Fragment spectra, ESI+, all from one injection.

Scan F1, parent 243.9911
strong (>30%): 243.992 [precursor] 213.945 [C7H4NOS3+ (loss of C2H6)] 228.969
medium (5-30%): 195.989 [C8H6NOS2+ (loss of CH4S)] 196.996 185.951 [C6H4NS3+ (loss of C3H6O)] 214.948 215.941 181.973 [C7H4NOS2+ (loss of C2H6S)] 230.966 229.971 164.017 [C8H6NOS+ (loss of CH4S2)] 194.981
weak (<5%): 152.017 [C7H6NOS+ (loss of C2H4S2)] 167.994
Result: C9H10NOS3+; most likely C9H9NOS3 as [M+H]+. No structure assigned. (p = 0.99). RT = 7.5 min.
Ranked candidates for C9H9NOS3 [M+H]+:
  CSc1nc2ccc(O)c(SC)c2s1 (in silico), p=0.08
  CSc1cc(O)c2nc(SC)sc2c1 (in silico), p=0.05
  CSc1nc2c(SC)cc(O)cc2s1 (in silico), p=0.03
  something else, p=0.84

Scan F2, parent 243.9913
strong (>30%): 243.992 [precursor] 213.945 [C7H4NOS3+ (loss of C2H6)] 228.968
medium (5-30%): 194.027 215.941 214.947 152.017 [C7H6NOS+ (loss of C2H4S2)] 185.950 [C6H4NS3+ (loss of C3H6O)] 229.971 120.081 [C8H10N+] 196.996 230.966 195.989 [C8H6NOS2+ (loss of CH4S)] 242.031 181.972 [C7H4NOS2+ (loss of C2H6S)]
weak (<5%): 154.074 164.017 [C8H6NOS+ (loss of CH4S2)] 70.065
Result: C9H10NOS3+; most likely C9H9NOS3 as [M+H]+. No structure assigned. (p = 0.99). RT = 7.3 min.
Ranked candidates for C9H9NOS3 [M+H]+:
  CSc1nc2ccc(O)c(SC)c2s1 (in silico), p=0.08
  CSc1cc(O)c2nc(SC)sc2c1 (in silico), p=0.05
  CSc1nc2c(SC)cc(O)cc2s1 (in silico), p=0.03
  something else, p=0.84

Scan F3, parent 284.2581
strong (>30%): 238.253 [C16H32N+ (loss of CH2O2)] 284.259 [precursor]
medium (5-30%): 95.085 [C7H11+] 81.070 [C6H9+] 239.257 109.101 [C8H13+] 83.085 [C6H11+] 236.074 97.101 [C7H13+]
weak (<5%): 67.054 [C5H7+] 123.117 [C9H15+] 69.069 [C5H9+] 84.081
Result: C17H34NO2+; most likely C17H33NO2 as [M+H]+. No structure assigned. (p = 0.95). RT = 10.5 min.
Ranked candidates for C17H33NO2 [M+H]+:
  CCCCCCCCCCCC1CCCC(C(=O)O)N1 (in silico), p=0.09
  CCCCCCC=CCCCCCCCC(N)C(=O)O (in silico), p=0.08
  5-dodecylpyrrolidine-2-carboxylic acid, CCCCCCCCCCCCC1CCC(C(=O)O)N1, p=0.08
  something else, p=0.75

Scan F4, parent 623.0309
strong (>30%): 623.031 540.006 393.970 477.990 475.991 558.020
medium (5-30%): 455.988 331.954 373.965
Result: Unassigned. RT = 11.5 min

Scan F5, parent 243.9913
strong (>30%): 243.992 [precursor] 213.945 [C7H4NOS3+ (loss of C2H6)] 228.969
medium (5-30%): 195.989 [C8H6NOS2+ (loss of CH4S)] 214.948 196.996 185.950 [C6H4NS3+ (loss of C3H6O)] 215.941 229.971 194.028 152.017 [C7H6NOS+ (loss of C2H4S2)] 181.972 [C7H4NOS2+ (loss of C2H6S)] 164.016 [C8H6NOS+ (loss of CH4S2)] 194.981
weak (<5%): 230.965 242.031 166.985 167.993
Result: C9H10NOS3+; most likely C9H9NOS3 as [M+H]+. No structure assigned. (p = 0.98). RT = 7.5 min.
Ranked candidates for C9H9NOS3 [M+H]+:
  CSc1nc2ccc(O)c(SC)c2s1 (in silico), p=0.08
  CSc1cc(O)c2nc(SC)sc2c1 (in silico), p=0.05
  CSc1nc2c(SC)cc(O)cc2s1 (in silico), p=0.03
  something else, p=0.84

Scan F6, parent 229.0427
strong (>30%): 144.044 [C9H6NO+ (loss of C3H3NS)]
medium (5-30%): 86.006 [C3H4NS+] 229.043 [precursor] 145.048 116.049 [C8H6N+]
Result: C12H9N2OS+; most likely C12H8N2OS as [M+H]+. No structure assigned. Class: Indoles and derivatives. (p = 1.00). RT = 8.1 min.
Ranked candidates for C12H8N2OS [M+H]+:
  Indothiazinone, O=C(c1nccs1)c1c[nH]c2ccccc12, p=0.30
  O=C(c1cncs1)c1c[nH]c2ccccc12 (in silico), p=0.06
  something else, p=0.64

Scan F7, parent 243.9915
strong (>30%): 195.989 [C8H6NOS2+ (loss of CH4S)] 243.992 [precursor] 228.969
medium (5-30%): 194.981 196.993 166.986 213.945 [C7H4NOS3+ (loss of C2H6)] 167.993 [C7H6NS2+ (loss of C2H4OS)] 197.984
weak (<5%): 230.965 182.980 181.973 120.080 229.971
Result: C9H10NOS3+; most likely C9H9NOS3 as [M+H]+. No structure assigned. Class: Benzothiazoles. (p = 0.98). RT = 7.8 min.
Ranked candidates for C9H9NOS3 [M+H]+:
  CSc1c(O)cc2scnc2c1SC (in silico), p=0.07
  CSc1nc2ccc(O)c(SC)c2s1 (in silico), p=0.04
  something else, p=0.89

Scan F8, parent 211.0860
strong (>30%): 211.086 [precursor] 169.076 [C11H9N2+ (loss of C2H2O)] 193.076 [C13H9N2+ (loss of H2O)]
medium (5-30%): 167.061 [C11H7N2+ (loss of C2H4O)] 194.079 170.079
weak (<5%): 168.067 115.054 192.068 166.065 [C12H8N+ (loss of CH3NO)] 140.049 142.065 185.072 [C11H9N2O+ (loss of C2H2)] 86.096
Result: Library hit: 1-acetyl beta carboline; C13H10N2O; [M+H]+; CC(=O)c1nccc2c1[nH]c1ccccc12. Class: Alkaloids and derivatives > Harmala alkaloids. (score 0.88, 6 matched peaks). RT = 7.6 min

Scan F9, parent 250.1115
strong (>30%): 182.049 [C6H8N5S+ (loss of C5H8)] 250.112 [precursor] 134.046 [C5H4N5+]
medium (5-30%): 165.023 [C6H5N4S+ (loss of C5H11N)] 194.049 [C7H8N5S+ (loss of C4H8)] 167.025
weak (<5%): 183.052 135.051
Result: C11H16N5S+; most likely C11H15N5S as [M+H]+. No structure assigned. Class: Imidazopyrimidines. (p = 0.98). RT = 7.1 min.
Ranked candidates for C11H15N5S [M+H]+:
  N-(3-methylbut-2-enyl)-2-methylsulfanyl-7H-purin-6-amine, CSc1nc(NCC=C(C)C)c2[nH]cnc2n1, p=0.34
  something else, p=0.66

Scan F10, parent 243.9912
strong (>30%): 213.945 [C7H4NOS3+ (loss of C2H6)] 243.992 [precursor] 228.969
medium (5-30%): 195.989 [C8H6NOS2+ (loss of CH4S)] 196.995 194.027 214.947 215.941 152.017 [C7H6NOS+ (loss of C2H4S2)] 185.950 [C6H4NS3+ (loss of C3H6O)] 242.030 181.973 [C7H4NOS2+ (loss of C2H6S)] 120.080 [C8H10N+] 230.964 194.981 229.971
weak (<5%): 154.074 164.017 [C8H6NOS+ (loss of CH4S2)]
Result: C9H10NOS3+; most likely C9H9NOS3 as [M+H]+. No structure assigned. (p = 0.98). RT = 7.3 min.
Ranked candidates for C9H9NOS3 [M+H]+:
  CSc1nc2ccc(O)c(SC)c2s1 (in silico), p=0.08
  CSc1cc(O)c2nc(SC)sc2c1 (in silico), p=0.05
  CSc1nc2c(SC)cc(O)cc2s1 (in silico), p=0.03
  something else, p=0.84

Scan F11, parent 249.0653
strong (>30%): 249.066 [precursor] 130.029
medium (5-30%): 221.071 [C14H9N2O+ (loss of CO)]
weak (<5%): 131.033
Result: Best structure, with high confidence: Tryptanthrin, O=C1c2ccccc2-n2c1nc1ccccc1c2=O (C15H8N2O2, [M+H]+). Class: Diazanaphthalenes. (p = 0.96). RT = 8.0 min.
Ranked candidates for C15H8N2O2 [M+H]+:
  Tryptanthrin, O=C1c2ccccc2-n2c1nc1ccccc1c2=O, p=0.96
  something else, p=0.04

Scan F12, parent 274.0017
strong (>30%): 274.003 [precursor]
medium (5-30%): 198.004 [C8H8NOS2+ (loss of C2H4OS)] 216.968 225.998 [C9H8NO2S2+ (loss of CH4S)] 183.989 [C7H6NOS2+ (loss of C3H6OS)] 255.992 [C10H10NOS3+ (loss of H2O)] 184.995 231.991 [C8H10NOS3+ (loss of C2H2O)] 227.007 194.026 [C9H8NO2S+ (loss of CH4S2)] 229.977 [C8H8NOS3+ (loss of C2H4O)] 240.969 215.961 [C7H6NOS3+ (loss of C3H6O)] 258.979 144.044 199.010 193.019 165.024
Result: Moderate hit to 7-hydroxy-5,8-bis(methylsulanyl)-4H-1,4-benzothiazin-3-one, CSc1cc(O)c(SC)c2c1NC(=O)CS2; C10H11NO2S3 as [M+H]+. The formula is firmer than the structure. (Benzothiazines). RT = 6.9 min

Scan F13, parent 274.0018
strong (>30%): 274.002 [precursor] 255.992 [C10H10NOS3+ (loss of H2O)] 240.968
medium (5-30%): 231.992 [C8H10NOS3+ (loss of C2H2O)] 184.996 216.968 198.005 [C8H8NOS2+ (loss of C2H4OS)] 239.961 [C9H6NOS3+ (loss of CH6O)] 183.988 [C7H6NOS2+ (loss of C3H6OS)] 215.960 [C7H6NOS3+ (loss of C3H6O)] 181.001 256.995 257.988 212.974 230.984 178.986 241.971 207.988 [C9H6NOS2+ (loss of CH6OS)]
Result: Level 2: 7-hydroxy-5,8-bis(methylsulanyl)-4H-1,4-benzothiazin-3-one | C10H11NO2S3 | [M+H]+ | CSc1cc(O)c(SC)c2c1NC(=O)CS2. Compound class: Organoheterocyclic compounds / Benzothiazines. RT = 6.7 min

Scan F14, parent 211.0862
strong (>30%): 211.086 [precursor] 169.076 [C11H9N2+ (loss of C2H2O)] 193.076 [C13H9N2+ (loss of H2O)]
medium (5-30%): 167.061 [C11H7N2+ (loss of C2H4O)] 194.079
weak (<5%): 170.079 70.065 86.096 192.068 140.050 185.071 [C11H9N2O+ (loss of C2H2)] 115.054 168.067 166.065 [C12H8N+ (loss of CH3NO)] 98.059 154.073 183.148
Result: [M+H]+ of 1-acetyl beta carboline (C13H10N2O); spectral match. CC(=O)c1nccc2c1[nH]c1ccccc12 No standard was run, so an isomer is possible. Compound class: Harmala alkaloids. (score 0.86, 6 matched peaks). RT = 7.8 min

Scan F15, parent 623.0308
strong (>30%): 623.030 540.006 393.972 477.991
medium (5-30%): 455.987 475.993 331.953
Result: Unassigned. RT = 8.2 min

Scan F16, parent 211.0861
strong (>30%): 211.086 [precursor] 169.076 [C11H9N2+ (loss of C2H2O)] 193.076 [C13H9N2+ (loss of H2O)]
medium (5-30%): 167.061 [C11H7N2+ (loss of C2H4O)] 170.079 194.079
weak (<5%): 192.068 115.054 168.067 166.065 [C12H8N+ (loss of CH3NO)] 185.070 [C11H9N2O+ (loss of C2H2)] 70.064 142.065
Result: 1-acetyl beta carboline, C13H10N2O, [M+H]+, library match (level 2). SMILES CC(=O)c1nccc2c1[nH]c1ccccc12. (Alkaloids and derivatives > Harmala alkaloids). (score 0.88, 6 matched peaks). RT = 7.6 min

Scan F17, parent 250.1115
strong (>30%): 182.050 [C6H8N5S+ (loss of C5H8)] 250.112 [precursor] 134.046 [C5H4N5+]
medium (5-30%): 165.023 [C6H5N4S+ (loss of C5H11N)] 183.051 167.025 194.049 [C7H8N5S+ (loss of C4H8)]
Result: C11H16N5S+; most likely C11H15N5S as [M+H]+. No structure assigned. Class: Imidazopyrimidines. (p = 0.98). RT = 7.1 min.
Ranked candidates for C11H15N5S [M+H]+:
  N-(3-methylbut-2-enyl)-2-methylsulfanyl-7H-purin-6-amine, CSc1nc(NCC=C(C)C)c2[nH]cnc2n1, p=0.34
  something else, p=0.66

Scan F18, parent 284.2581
strong (>30%): 238.253 [C16H32N+ (loss of CH2O2)] 284.258 [precursor]
medium (5-30%): 95.086 [C7H11+] 239.256 81.070 [C6H9+] 109.101 [C8H13+] 83.085 [C6H11+] 67.054 [C5H7+] 97.101 [C7H13+]
weak (<5%): 123.117 [C9H15+] 69.069 [C5H9+] 236.075
Result: C17H34NO2+; most likely C17H33NO2 as [M+H]+. No structure assigned. (p = 0.96). RT = 10.5 min.
Ranked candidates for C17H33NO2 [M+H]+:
  CCCCCCCCCCCC1CCCC(C(=O)O)N1 (in silico), p=0.09
  CCCCCCC=CCCCCCCCC(N)C(=O)O (in silico), p=0.08
  5-dodecylpyrrolidine-2-carboxylic acid, CCCCCCCCCCCCC1CCC(C(=O)O)N1, p=0.08
  something else, p=0.75

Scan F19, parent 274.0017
strong (>30%): 255.992 [C10H10NOS3+ (loss of H2O)] 274.002 [precursor] 240.968
medium (5-30%): 239.961 [C9H6NOS3+ (loss of CH6O)] 256.995 181.001 231.992 [C8H10NOS3+ (loss of C2H2O)] 257.988 184.996 216.968 212.973 198.004 [C8H8NOS2+ (loss of C2H4OS)] 241.970 242.965 178.986 207.988 [C9H6NOS2+ (loss of CH6OS)] 215.961 [C7H6NOS3+ (loss of C3H6O)] 183.988 [C7H6NOS2+ (loss of C3H6OS)]
Result: 7-hydroxy-5,8-bis(methylsulanyl)-4H-1,4-benzothiazin-3-one, C10H11NO2S3, [M+H]+, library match (level 2). SMILES Oc1cc(SC)c2c(c1SC)SCC(=O)N2 A positional isomer or stereoisomer could give the same spectrum. Class: Benzothiazines. RT = 6.7 min

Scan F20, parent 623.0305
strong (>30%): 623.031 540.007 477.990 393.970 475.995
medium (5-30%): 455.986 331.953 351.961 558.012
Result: Unknown. RT = 6.9 min

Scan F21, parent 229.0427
strong (>30%): 144.044 [C9H6NO+ (loss of C3H3NS)]
medium (5-30%): 86.006 [C3H4NS+] 229.043 [precursor] 145.048 116.049 [C8H6N+]
Result: C12H9N2OS+; most likely C12H8N2OS as [M+H]+. No structure assigned. Class: Indoles and derivatives. (p = 1.00). RT = 8.1 min.
Ranked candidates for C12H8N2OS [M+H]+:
  Indothiazinone, O=C(c1nccs1)c1c[nH]c2ccccc12, p=0.30
  O=C(c1cncs1)c1c[nH]c2ccccc12 (in silico), p=0.06
  something else, p=0.64

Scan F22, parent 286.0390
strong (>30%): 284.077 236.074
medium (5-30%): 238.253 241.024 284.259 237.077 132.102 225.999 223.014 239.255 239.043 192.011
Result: No annotation. RT = 10.4 min

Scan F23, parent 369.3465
strong (>30%): 369.348 [precursor] 351.337 [C22H43N2O+ (loss of H2O)] 70.065 [C4H8N+] 322.312 [C21H40NO+ (loss of CH5NO)]
medium (5-30%): 352.340 88.075 [C4H10NO+] 323.313
weak (<5%): 97.101 [C7H13+]
Result: C22H45N2O2+; most likely C22H44N2O2 as [M+H]+. No structure assigned. (p = 0.74). RT = 11.6 min

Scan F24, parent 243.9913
strong (>30%): 243.992 [precursor] 195.989 [C8H6NOS2+ (loss of CH4S)] 228.969
medium (5-30%): 194.981 196.993 166.986 213.945 [C7H4NOS3+ (loss of C2H6)] 167.993 [C7H6NS2+ (loss of C2H4OS)] 197.985
weak (<5%): 230.965 181.973 [C7H4NOS2+ (loss of C2H6S)] 120.081 229.973 197.968 152.016
Result: C9H10NOS3+; most likely C9H9NOS3 as [M+H]+. No structure assigned. Class: Benzothiazoles. (p = 0.98). RT = 7.8 min.
Ranked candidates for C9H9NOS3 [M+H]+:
  CSc1c(O)cc2scnc2c1SC (in silico), p=0.07
  CSc1nc2ccc(O)c(SC)c2s1 (in silico), p=0.04
  something else, p=0.89

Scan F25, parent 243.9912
strong (>30%): 243.992 [precursor] 195.988 [C8H6NOS2+ (loss of CH4S)] 228.969
medium (5-30%): 194.980 196.993 213.945 [C7H4NOS3+ (loss of C2H6)] 166.985 167.993 [C7H6NS2+ (loss of C2H4OS)] 197.984
weak (<5%): 120.080 [C8H10N+] 181.973 [C7H4NOS2+ (loss of C2H6S)] 229.972 230.966
Result: C9H10NOS3+; most likely C9H9NOS3 as [M+H]+. No structure assigned. Class: Benzothiazoles. (p = 0.98). RT = 7.7 min.
Ranked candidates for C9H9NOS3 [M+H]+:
  CSc1c(O)cc2scnc2c1SC (in silico), p=0.07
  CSc1nc2ccc(O)c(SC)c2s1 (in silico), p=0.04
  something else, p=0.89

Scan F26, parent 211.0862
strong (>30%): 211.087 [precursor] 169.076 [C11H9N2+ (loss of C2H2O)] 193.076 [C13H9N2+ (loss of H2O)]
medium (5-30%): 70.065 167.061 [C11H7N2+ (loss of C2H4O)] 86.096 98.060 194.080 170.079
weak (<5%): 183.150 168.068 154.075
Result: Best structure, with high confidence: 1-acetyl beta carboline, CC(=O)c1nccc2c1[nH]c1ccccc12 (C13H10N2O, [M+H]+). Class: Harmala alkaloids. (p = 0.93). RT = 7.8 min.
Ranked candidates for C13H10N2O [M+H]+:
  1-acetyl beta carboline, CC(=O)c1nccc2c1[nH]c1ccccc12, p=0.93
  something else, p=0.07

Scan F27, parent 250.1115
strong (>30%): 182.049 [C6H8N5S+ (loss of C5H8)] 250.112 [precursor] 134.046 [C5H4N5+]
medium (5-30%): 165.023 [C6H5N4S+ (loss of C5H11N)] 194.050 [C7H8N5S+ (loss of C4H8)] 183.052
weak (<5%): 167.027 135.050 69.069
Result: C11H16N5S+; most likely C11H15N5S as [M+H]+. No structure assigned. Class: Imidazopyrimidines. (p = 0.98). RT = 7.1 min.
Ranked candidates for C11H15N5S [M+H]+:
  N-(3-methylbut-2-enyl)-2-methylsulfanyl-7H-purin-6-amine, CSc1nc(NCC=C(C)C)c2[nH]cnc2n1, p=0.34
  something else, p=0.66

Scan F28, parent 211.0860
strong (>30%): 211.087 [precursor] 169.076 [C11H9N2+ (loss of C2H2O)] 193.076 [C13H9N2+ (loss of H2O)]
medium (5-30%): 167.061 [C11H7N2+ (loss of C2H4O)] 70.065 86.096
weak (<5%): 194.078 170.080 115.054 [C9H7+ (loss of C4H4N2O)] 154.074 98.060 168.068 138.128 192.066
Result: Best structure, with high confidence: 1-acetyl beta carboline, CC(=O)c1nccc2c1[nH]c1ccccc12 (C13H10N2O, [M+H]+). Class: Harmala alkaloids. (p = 0.94). RT = 7.8 min.
Ranked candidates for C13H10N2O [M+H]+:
  1-acetyl beta carboline, CC(=O)c1nccc2c1[nH]c1ccccc12, p=0.94
  something else, p=0.06

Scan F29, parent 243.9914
strong (>30%): 243.992 [precursor] 213.945 [C7H4NOS3+ (loss of C2H6)] 228.968
medium (5-30%): 196.998 185.950 [C6H4NS3+ (loss of C3H6O)] 215.941 120.081 [C8H10N+] 214.948 194.027 229.972 154.074 181.973 [C7H4NOS2+ (loss of C2H6S)] 152.016 [C7H6NOS+ (loss of C2H4S2)] 242.031
weak (<5%): 230.964 164.016 [C8H6NOS+ (loss of CH4S2)] 195.987 [C8H6NOS2+ (loss of CH4S)] 70.066
Result: C9H10NOS3+; most likely C9H9NOS3 as [M+H]+. No structure assigned. (p = 0.99). RT = 7.2 min.
Ranked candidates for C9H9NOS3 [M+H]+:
  CSc1nc2ccc(O)c(SC)c2s1 (in silico), p=0.08
  CSc1cc(O)c2nc(SC)sc2c1 (in silico), p=0.05
  CSc1nc2c(SC)cc(O)cc2s1 (in silico), p=0.03
  something else, p=0.84

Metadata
Sample origin: Burkholderia
Instrument: impact
This injection: medium: LB
Project: Burkholderia trimethoprim LB
Keywords: Burkholderia, Trimethoprim
Repository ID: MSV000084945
